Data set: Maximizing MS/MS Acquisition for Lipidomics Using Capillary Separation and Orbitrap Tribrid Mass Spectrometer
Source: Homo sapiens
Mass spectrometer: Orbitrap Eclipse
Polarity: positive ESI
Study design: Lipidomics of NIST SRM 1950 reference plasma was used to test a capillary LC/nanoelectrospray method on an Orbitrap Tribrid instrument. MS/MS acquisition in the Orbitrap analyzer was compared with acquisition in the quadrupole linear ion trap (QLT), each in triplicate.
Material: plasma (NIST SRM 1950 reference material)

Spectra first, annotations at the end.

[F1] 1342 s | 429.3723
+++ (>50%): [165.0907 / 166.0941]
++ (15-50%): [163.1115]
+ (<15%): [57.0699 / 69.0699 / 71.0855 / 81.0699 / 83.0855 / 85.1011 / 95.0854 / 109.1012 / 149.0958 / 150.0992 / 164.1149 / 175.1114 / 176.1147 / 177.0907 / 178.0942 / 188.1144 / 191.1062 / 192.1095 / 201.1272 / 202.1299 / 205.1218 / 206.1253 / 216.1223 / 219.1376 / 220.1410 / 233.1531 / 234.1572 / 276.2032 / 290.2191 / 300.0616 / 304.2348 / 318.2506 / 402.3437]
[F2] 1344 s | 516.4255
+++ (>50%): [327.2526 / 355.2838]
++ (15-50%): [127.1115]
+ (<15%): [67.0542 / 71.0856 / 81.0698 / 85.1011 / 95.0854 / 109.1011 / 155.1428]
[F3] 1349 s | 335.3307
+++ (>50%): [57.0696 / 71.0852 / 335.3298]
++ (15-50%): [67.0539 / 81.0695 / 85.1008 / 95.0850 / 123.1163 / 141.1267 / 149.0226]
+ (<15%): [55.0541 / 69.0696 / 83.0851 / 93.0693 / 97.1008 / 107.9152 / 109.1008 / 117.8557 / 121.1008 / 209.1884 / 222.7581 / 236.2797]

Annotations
F1 (429.3723): Composition C29H49O2+; not identified further. Class: Prenol lipids. (p = 0.98).
Peak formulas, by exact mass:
- m/z 57.0699 C4H9+
- m/z 71.0855 C5H11+
- m/z 85.1011 C6H13+
- m/z 95.0854 C7H11+
- m/z 149.0958 C10H13O+
- m/z 163.1115 C11H15O+
- m/z 165.0907 C10H13O2+
- m/z 175.1114 C12H15O+
- m/z 177.0907 C11H13O2+
- m/z 191.1062 C12H15O2+
- m/z 205.1218 C13H17O2+
- m/z 219.1376 C14H19O2+
Chance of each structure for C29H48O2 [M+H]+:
- 0.26 Cc1c(C)c2c(c(C)c1O)CCC(C)(C=CCC(C)CCCC(C)CCCC(C)C)O2
- 0.74 not listed
F2 (516.4255): Likely formula C29H54O6 ([M+NH4]+, ion C29H58NO6+). (p = 0.99).
Peak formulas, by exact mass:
- m/z 109.1011 C8H13+
- m/z 127.1115 C8H15O+
- m/z 155.1428 C10H19O+
- m/z 327.2526 C19H35O4+
- m/z 355.2838 C21H39O4+
F3 (335.3307): Composition C23H43O+; not identified further.
Peak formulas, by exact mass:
- m/z 55.0541 C4H7+
- m/z 57.0696 C4H9+
- m/z 67.0539 C5H7+
- m/z 69.0696 C5H9+
- m/z 71.0852 C5H11+
- m/z 81.0695 C6H9+
- m/z 83.0851 C6H11+
- m/z 85.1008 C6H13+
- m/z 93.0693 C7H9+
- m/z 95.0850 C7H11+
- m/z 97.1008 C7H13+
- m/z 109.1008 C8H13+
- m/z 121.1008 C9H13+
- m/z 123.1163 C9H15+
- m/z 141.1267 C9H17O+
- m/z 335.3298 precursor
